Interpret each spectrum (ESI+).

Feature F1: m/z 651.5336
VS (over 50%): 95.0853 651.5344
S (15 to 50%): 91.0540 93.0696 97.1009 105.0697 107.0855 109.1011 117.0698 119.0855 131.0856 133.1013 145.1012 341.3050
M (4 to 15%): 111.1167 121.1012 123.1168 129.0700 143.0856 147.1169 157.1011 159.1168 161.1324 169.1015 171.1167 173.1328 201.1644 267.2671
Likely formula C43H72O5 ([M+H-H2O]+, ion C43H71O4+). Class: Glycerolipids. (p = 0.95). Retention 2961 s.
Peak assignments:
  91.0540 C7H7+
  93.0696 C7H9+
  95.0853 C7H11+
  97.1009 C7H13+
  105.0697 C8H9+
  107.0855 C8H11+
  109.1011 C8H13+
  111.1167 C8H15+
  117.0698 C9H9+
  119.0855 C9H11+
  121.1012 C9H13+
  123.1168 C9H15+
  129.0700 C10H9+
  131.0856 C10H11+
  133.1013 C10H13+
  143.0856 C11H11+
  145.1012 C11H13+
  147.1169 C11H15+
  157.1011 C12H13+
  159.1168 C12H15+
  161.1324 C12H17+
  169.1015 C13H13+
  171.1167 C13H15+
  173.1328 C13H17+
  201.1644 C15H21+
  267.2671 C18H35O+
  341.3050 C21H41O3+
  651.5344 precursor

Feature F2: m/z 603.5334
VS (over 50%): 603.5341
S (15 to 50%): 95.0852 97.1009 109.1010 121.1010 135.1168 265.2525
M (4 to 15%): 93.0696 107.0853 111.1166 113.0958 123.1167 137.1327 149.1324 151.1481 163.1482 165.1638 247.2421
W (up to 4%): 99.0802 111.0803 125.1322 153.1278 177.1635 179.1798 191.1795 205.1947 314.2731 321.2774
Likely formula C39H72O5 ([M+H-H2O]+, ion C39H71O4+). Class: Glycerolipids. (p = 0.96). Retention 2901 s.
Peak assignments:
  93.0696 C7H9+
  95.0852 C7H11+
  97.1009 C7H13+
  99.0802 C6H11O+
  107.0853 C8H11+
  109.1010 C8H13+
  111.0803 C7H11O+
  111.1166 C8H15+
  113.0958 C7H13O+
  121.1010 C9H13+
  123.1167 C9H15+
  125.1322 C9H17+
  135.1168 C10H15+
  137.1327 C10H17+
  149.1324 C11H17+
  151.1481 C11H19+
  163.1482 C12H19+
  165.1638 C12H21+
  177.1635 C13H21+
  191.1795 C14H23+
  205.1947 C15H25+
  247.2421 C18H31+
  265.2525 C18H33O+
  603.5341 precursor

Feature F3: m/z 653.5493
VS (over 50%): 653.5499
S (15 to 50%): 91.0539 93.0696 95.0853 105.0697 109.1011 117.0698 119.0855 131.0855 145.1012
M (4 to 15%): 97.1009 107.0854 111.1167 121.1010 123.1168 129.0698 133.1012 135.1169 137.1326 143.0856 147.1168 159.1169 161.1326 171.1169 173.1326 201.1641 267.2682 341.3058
The ion is C43H73O4+. Class: Glycerolipids. (p = 0.98). Retention 2987 s.
Peak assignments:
  91.0539 C7H7+
  93.0696 C7H9+
  95.0853 C7H11+
  97.1009 C7H13+
  105.0697 C8H9+
  107.0854 C8H11+
  109.1011 C8H13+
  111.1167 C8H15+
  117.0698 C9H9+
  119.0855 C9H11+
  121.1010 C9H13+
  123.1168 C9H15+
  129.0698 C10H9+
  131.0855 C10H11+
  133.1012 C10H13+
  135.1169 C10H15+
  137.1326 C10H17+
  143.0856 C11H11+
  145.1012 C11H13+
  147.1168 C11H15+
  159.1169 C12H15+
  161.1326 C12H17+
  171.1169 C13H15+
  173.1326 C13H17+
  201.1641 C15H21+
  267.2682 C18H35O+
  341.3058 C21H41O3+
  653.5499 precursor

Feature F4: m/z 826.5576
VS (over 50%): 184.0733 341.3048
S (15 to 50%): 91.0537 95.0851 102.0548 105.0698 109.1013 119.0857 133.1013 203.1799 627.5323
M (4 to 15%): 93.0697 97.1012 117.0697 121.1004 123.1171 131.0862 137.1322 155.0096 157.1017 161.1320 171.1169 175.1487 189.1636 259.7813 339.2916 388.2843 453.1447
Likely formula C45H80NO10P ([M+H]+, ion C45H81NO10P+). Class: Glycerophospholipids. (p = 0.94). Retention 3067 s.
Possible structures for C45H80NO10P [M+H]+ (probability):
  CCCCCC=CCC=CCC=CCC=CCCCC(=O)OC(COC(=O)CCCCCCCCCCCCCCCCC)COP(=O)(O)OCCNCC(=O)O: 0.24
  not listed: 0.76
Peak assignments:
  91.0537 C7H7+
  93.0697 C7H9+
  95.0851 C7H11+
  97.1012 C7H13+
  102.0548 C4H8NO2+
  105.0698 C8H9+
  109.1013 C8H13+
  117.0697 C9H9+
  119.0857 C9H11+
  121.1004 C9H13+
  123.1171 C9H15+
  131.0862 C10H11+
  133.1013 C10H13+
  137.1322 C10H17+
  155.0096 C3H8O5P+
  157.1017 C12H13+
  161.1320 C12H17+
  171.1169 C13H15+
  175.1487 C13H19+
  184.0733 C5H15NO4P+
  189.1636 C14H21+
  203.1799 C15H23+
  341.3048 C21H41O3+
  388.2843 C24H38NO3+
  627.5323 C41H71O4+

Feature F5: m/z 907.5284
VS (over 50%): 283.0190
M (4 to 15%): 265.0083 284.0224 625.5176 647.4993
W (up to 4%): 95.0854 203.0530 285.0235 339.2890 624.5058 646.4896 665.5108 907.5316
Likely formula C47H81O13P ([M+Na]+, ion C47H81NaO13P+). Class: Glycerophospholipids. (p = 0.98). Retention 2589 s.
Peak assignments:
  265.0083 C6H11NaO8P+
  283.0190 C6H13NaO9P+
  907.5316 precursor

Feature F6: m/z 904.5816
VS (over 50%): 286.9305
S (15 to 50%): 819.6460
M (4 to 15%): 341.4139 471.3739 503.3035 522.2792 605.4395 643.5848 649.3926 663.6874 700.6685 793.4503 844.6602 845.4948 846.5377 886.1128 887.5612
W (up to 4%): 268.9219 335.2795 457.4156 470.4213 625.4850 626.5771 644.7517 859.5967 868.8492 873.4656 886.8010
Unassigned. Retention 2725 s.

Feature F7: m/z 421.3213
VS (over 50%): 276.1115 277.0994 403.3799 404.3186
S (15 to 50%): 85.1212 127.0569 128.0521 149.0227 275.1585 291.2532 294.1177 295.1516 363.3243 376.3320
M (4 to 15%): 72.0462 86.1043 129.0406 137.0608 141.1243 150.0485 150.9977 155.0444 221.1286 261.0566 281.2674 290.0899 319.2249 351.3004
No confident match or formula. Retention 2340 s.

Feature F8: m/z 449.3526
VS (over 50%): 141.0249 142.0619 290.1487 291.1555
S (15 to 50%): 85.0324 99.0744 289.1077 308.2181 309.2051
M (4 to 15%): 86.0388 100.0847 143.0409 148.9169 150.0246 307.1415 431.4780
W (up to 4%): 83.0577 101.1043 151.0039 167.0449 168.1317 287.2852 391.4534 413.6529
No annotation. Retention 2785 s.

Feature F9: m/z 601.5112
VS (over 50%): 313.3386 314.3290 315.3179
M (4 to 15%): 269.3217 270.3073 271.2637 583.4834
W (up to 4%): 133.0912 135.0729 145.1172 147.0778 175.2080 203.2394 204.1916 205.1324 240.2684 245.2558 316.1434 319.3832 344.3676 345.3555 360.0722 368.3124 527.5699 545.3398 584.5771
Not annotated. Retention 2666 s.

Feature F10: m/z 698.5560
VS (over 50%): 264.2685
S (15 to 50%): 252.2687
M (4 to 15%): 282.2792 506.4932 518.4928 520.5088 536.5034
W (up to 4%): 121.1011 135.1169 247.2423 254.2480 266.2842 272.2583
Lipid: HexCer 18:1;O2/16:1 (C40H75NO8, [M+H]+). Double-bond positions are not determined. Retention 3047 s.
Peak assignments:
  252.2687 C17H34N+
  264.2685 C18H34N+
  282.2792 C18H36NO+
  506.4932 C33H64NO2+
  518.4928 C34H64NO2+
  520.5088 C34H66NO2+
  536.5034 C34H66NO3+

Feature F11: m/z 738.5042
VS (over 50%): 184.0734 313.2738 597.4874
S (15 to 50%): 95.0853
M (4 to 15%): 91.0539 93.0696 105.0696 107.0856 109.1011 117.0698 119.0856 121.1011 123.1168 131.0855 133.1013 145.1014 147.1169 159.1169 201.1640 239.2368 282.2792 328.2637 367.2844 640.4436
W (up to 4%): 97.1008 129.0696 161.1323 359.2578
The ion is C41H73NO8P+. Class: Glycerophospholipids. (p = 1.00). Retention 3061 s.
Peak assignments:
  91.0539 C7H7+
  93.0696 C7H9+
  95.0853 C7H11+
  105.0696 C8H9+
  107.0856 C8H11+
  109.1011 C8H13+
  117.0698 C9H9+
  119.0856 C9H11+
  121.1011 C9H13+
  123.1168 C9H15+
  131.0855 C10H11+
  133.1013 C10H13+
  145.1014 C11H13+
  147.1169 C11H15+
  159.1169 C12H15+
  184.0734 C5H15NO4P+
  201.1640 C15H21+
  239.2368 C16H31O+
  282.2792 C18H36NO+
  313.2738 C19H37O3+
  328.2637 C22H34NO+
  367.2844 C22H39O4+
  597.4874 C39H65O4+

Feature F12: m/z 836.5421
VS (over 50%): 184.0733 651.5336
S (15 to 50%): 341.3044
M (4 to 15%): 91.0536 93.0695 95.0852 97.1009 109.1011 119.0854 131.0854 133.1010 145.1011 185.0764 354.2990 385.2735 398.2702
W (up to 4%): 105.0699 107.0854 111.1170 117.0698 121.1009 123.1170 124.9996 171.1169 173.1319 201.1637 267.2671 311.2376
Level 3: PS 40:6 | C46H78NO10P | [M+H]+. Sum composition; the individual chains are not resolved. Retention 2973 s.
Peak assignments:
  91.0536 C7H7+
  93.0695 C7H9+
  95.0852 C7H11+
  97.1009 C7H13+
  109.1011 C8H13+
  119.0854 C9H11+
  131.0854 C10H11+
  133.1010 C10H13+
  145.1011 C11H13+
  341.3044 C21H41O3+
  354.2990 C21H40NO3+
  385.2735 C25H37O3+
  398.2702 C25H36NO3+

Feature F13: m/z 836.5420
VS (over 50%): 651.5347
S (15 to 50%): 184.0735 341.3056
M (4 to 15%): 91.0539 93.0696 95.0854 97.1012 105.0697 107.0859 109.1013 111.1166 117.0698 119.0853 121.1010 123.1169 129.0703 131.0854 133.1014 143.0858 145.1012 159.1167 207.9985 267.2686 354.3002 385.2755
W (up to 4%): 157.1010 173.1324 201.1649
[M+H]+ of PS 40:6, C46H78NO10P (rule-based lipid annotation). Only the total of carbons and double bonds is known. Retention 3039 s.
Peak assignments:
  91.0539 C7H7+
  93.0696 C7H9+
  95.0854 C7H11+
  97.1012 C7H13+
  105.0697 C8H9+
  107.0859 C8H11+
  109.1013 C8H13+
  111.1166 C8H15+
  117.0698 C9H9+
  119.0853 C9H11+
  121.1010 C9H13+
  123.1169 C9H15+
  129.0703 C10H9+
  131.0854 C10H11+
  133.1014 C10H13+
  143.0858 C11H11+
  145.1012 C11H13+
  159.1167 C12H15+
  267.2686 C18H35O+
  341.3056 C21H41O3+
  354.3002 C21H40NO3+

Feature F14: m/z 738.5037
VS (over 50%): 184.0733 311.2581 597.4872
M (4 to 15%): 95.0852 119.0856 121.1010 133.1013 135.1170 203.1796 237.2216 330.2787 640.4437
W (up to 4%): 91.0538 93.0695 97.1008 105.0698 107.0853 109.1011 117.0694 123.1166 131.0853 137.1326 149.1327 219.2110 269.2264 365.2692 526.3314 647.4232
The ion is C41H73NO8P+. Class: Glycerophospholipids. (p = 1.00). Retention 2993 s.
Peak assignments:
  95.0852 C7H11+
  119.0856 C9H11+
  121.1010 C9H13+
  133.1013 C10H13+
  135.1170 C10H15+
  184.0733 C5H15NO4P+
  203.1796 C15H23+
  237.2216 C16H29O+
  311.2581 C19H35O3+
  330.2787 C22H36NO+
  597.4872 C39H65O4+

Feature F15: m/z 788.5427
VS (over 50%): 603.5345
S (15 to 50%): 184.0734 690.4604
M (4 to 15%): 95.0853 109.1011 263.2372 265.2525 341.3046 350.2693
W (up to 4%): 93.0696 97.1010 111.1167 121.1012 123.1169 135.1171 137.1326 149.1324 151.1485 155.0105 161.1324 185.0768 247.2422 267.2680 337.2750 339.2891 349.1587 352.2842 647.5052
phosphatidylserine; PS 36:2; C42H78NO10P; [M+H]+. Only the total of carbons and double bonds is known. Retention 3071 s.
Peak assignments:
  95.0853 C7H11+
  109.1011 C8H13+
  263.2372 C18H31O+
  265.2525 C18H33O+
  341.3046 C21H41O3+
  350.2693 C21H36NO3+
  603.5345 C39H71O4+
  690.4604 C40H67O7P+•

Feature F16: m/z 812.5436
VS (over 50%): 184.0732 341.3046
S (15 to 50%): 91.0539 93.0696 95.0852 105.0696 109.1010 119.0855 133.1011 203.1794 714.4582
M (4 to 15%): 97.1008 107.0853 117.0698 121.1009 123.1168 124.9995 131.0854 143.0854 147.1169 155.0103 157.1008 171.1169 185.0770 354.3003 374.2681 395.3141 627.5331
Likely formula C44H78NO10P ([M+H]+, ion C44H79NO10P+). Class: Glycerophospholipids. (p = 0.99). Retention 3021 s.
Peak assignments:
  91.0539 C7H7+
  93.0696 C7H9+
  95.0852 C7H11+
  97.1008 C7H13+
  105.0696 C8H9+
  107.0853 C8H11+
  109.1010 C8H13+
  117.0698 C9H9+
  119.0855 C9H11+
  121.1009 C9H13+
  123.1168 C9H15+
  124.9995 C2H6O4P+
  131.0854 C10H11+
  133.1011 C10H13+
  143.0854 C11H11+
  147.1169 C11H15+
  155.0103 C3H8O5P+
  157.1008 C12H13+
  171.1169 C13H15+
  184.0732 C5H15NO4P+
  203.1794 C15H23+
  341.3046 C21H41O3+
  354.3003 C21H40NO3+
  374.2681 C23H36NO3+
  395.3141 C24H43O4+
  627.5331 C41H71O4+

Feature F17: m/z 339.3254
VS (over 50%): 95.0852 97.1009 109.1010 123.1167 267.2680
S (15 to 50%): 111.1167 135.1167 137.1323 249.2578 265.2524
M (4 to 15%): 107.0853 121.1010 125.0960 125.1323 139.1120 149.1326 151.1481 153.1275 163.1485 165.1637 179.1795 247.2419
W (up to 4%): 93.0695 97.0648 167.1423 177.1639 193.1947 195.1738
Likely formula C22H42O2 ([M+H]+, ion C22H43O2+). (p = 0.70). Retention 2417 s.
Peak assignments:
  95.0852 C7H11+
  97.1009 C7H13+
  107.0853 C8H11+
  109.1010 C8H13+
  111.1167 C8H15+
  121.1010 C9H13+
  123.1167 C9H15+
  125.0960 C8H13O+
  125.1323 C9H17+
  135.1167 C10H15+
  137.1323 C10H17+
  139.1120 C9H15O+
  149.1326 C11H17+
  151.1481 C11H19+
  153.1275 C10H17O+
  163.1485 C12H19+
  165.1637 C12H21+
  179.1795 C13H23+
  249.2578 C18H33+ (loss of C4H10O2)
  265.2524 C18H33O+ (loss of C4H10O)
  267.2680 C18H35O+ (loss of C4H8O)

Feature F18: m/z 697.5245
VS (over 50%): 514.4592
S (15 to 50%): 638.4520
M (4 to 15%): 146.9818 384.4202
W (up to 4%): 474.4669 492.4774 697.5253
Lipid SM 32:1;O2 (C37H75N2O6P, [M+Na]+); chains and positions are not fixed. (p = 0.97). Retention 2649 s.
Peak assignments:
  146.9818 C2H5NaO4P+
  384.4202 C25H54NO+
  514.4592 C32H61NNaO2+
  638.4520 C34H66NNaO6P+ (loss of C3H9N)
  697.5253 precursor

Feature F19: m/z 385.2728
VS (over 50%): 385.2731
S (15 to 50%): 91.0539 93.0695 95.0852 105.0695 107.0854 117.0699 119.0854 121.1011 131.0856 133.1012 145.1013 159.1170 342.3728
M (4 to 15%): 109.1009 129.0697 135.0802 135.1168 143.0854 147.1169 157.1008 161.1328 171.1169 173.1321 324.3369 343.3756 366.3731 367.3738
The ion is C25H37O3+. (p = 1.00). Retention 2498 s.
Peak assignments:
  91.0539 C7H7+
  93.0695 C7H9+
  95.0852 C7H11+
  105.0695 C8H9+
  107.0854 C8H11+
  109.1009 C8H13+
  117.0699 C9H9+
  119.0854 C9H11+
  121.1011 C9H13+
  129.0697 C10H9+
  131.0856 C10H11+
  133.1012 C10H13+
  135.0802 C9H11O+
  135.1168 C10H15+
  143.0854 C11H11+
  145.1013 C11H13+
  147.1169 C11H15+
  157.1008 C12H13+
  159.1170 C12H15+
  161.1328 C12H17+
  171.1169 C13H15+
  173.1321 C13H17+
  385.2731 precursor

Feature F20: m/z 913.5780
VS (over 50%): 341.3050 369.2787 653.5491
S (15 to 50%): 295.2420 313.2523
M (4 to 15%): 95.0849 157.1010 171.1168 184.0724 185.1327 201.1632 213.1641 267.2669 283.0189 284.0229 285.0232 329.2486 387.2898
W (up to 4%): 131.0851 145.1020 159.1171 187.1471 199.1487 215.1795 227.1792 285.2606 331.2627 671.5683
Likely formula C49H85O13P ([M+H]+, ion C49H86O13P+). Class: Glycerophospholipids. (p = 0.98). Retention 2995 s.
Peak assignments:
  95.0849 C7H11+
  157.1010 C12H13+
  171.1168 C13H15+
  185.1327 C14H17+
  201.1632 C15H21+
  213.1641 C16H21+
  267.2669 C18H35O+
  285.0232 C11H9O9+
  295.2420 C22H31+
  313.2523 C22H33O+
  329.2486 C22H33O2+
  341.3050 C21H41O3+
  369.2787 C25H37O2+
  387.2898 C25H39O3+

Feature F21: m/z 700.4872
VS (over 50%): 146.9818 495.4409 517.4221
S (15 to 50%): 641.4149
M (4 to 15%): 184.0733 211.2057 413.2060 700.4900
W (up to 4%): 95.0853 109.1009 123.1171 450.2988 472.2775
Level 3: C36H72NO8P | [M+Na]+ | PC 28:0 or isomer. Sum composition; the individual chains are not resolved. Retention 2717 s.
Peak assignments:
  95.0853 C7H11+
  109.1009 C8H13+
  123.1171 C9H15+
  146.9818 C2H5NaO4P+
  211.2057 C14H27O+
  413.2060 C19H35NaO6P+
  450.2988 C22H45NO6P+
  472.2775 C22H44NNaO6P+
  495.4409 C31H59O4+
  517.4221 C31H58NaO4+
  700.4900 precursor

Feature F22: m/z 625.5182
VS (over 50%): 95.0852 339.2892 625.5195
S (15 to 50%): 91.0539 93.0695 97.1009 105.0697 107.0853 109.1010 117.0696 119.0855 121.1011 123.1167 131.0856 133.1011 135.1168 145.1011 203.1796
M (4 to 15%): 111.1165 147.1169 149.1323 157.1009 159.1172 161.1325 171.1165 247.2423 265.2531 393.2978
Likely formula C41H70O5 ([M+H-H2O]+, ion C41H69O4+). Class: Glycerolipids. (p = 0.98). Retention 2690 s.
Peak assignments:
  91.0539 C7H7+
  93.0695 C7H9+
  95.0852 C7H11+
  97.1009 C7H13+
  105.0697 C8H9+
  107.0853 C8H11+
  109.1010 C8H13+
  111.1165 C8H15+
  117.0696 C9H9+
  119.0855 C9H11+
  121.1011 C9H13+
  123.1167 C9H15+
  131.0856 C10H11+
  133.1011 C10H13+
  135.1168 C10H15+
  145.1011 C11H13+
  147.1169 C11H15+
  149.1323 C11H17+
  157.1009 C12H13+
  159.1172 C12H15+
  161.1325 C12H17+
  171.1165 C13H15+
  203.1796 C15H23+
  247.2423 C18H31+
  265.2531 C18H33O+
  339.2892 C21H39O3+
  625.5195 precursor

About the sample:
Sample origin: Homo sapiens
Acquired on: LTQ Orbitrap Velos
Study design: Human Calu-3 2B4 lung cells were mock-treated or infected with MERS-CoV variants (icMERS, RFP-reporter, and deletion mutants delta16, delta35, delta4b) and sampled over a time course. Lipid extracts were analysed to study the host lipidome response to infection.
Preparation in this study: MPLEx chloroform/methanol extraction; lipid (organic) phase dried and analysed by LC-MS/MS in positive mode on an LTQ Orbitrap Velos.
This injection: time: 0 hours; treatment: MERS-CoV delta16 mutant infection; method: lipidomics, positive mode; material: Calu-3 2B4 cells
Study: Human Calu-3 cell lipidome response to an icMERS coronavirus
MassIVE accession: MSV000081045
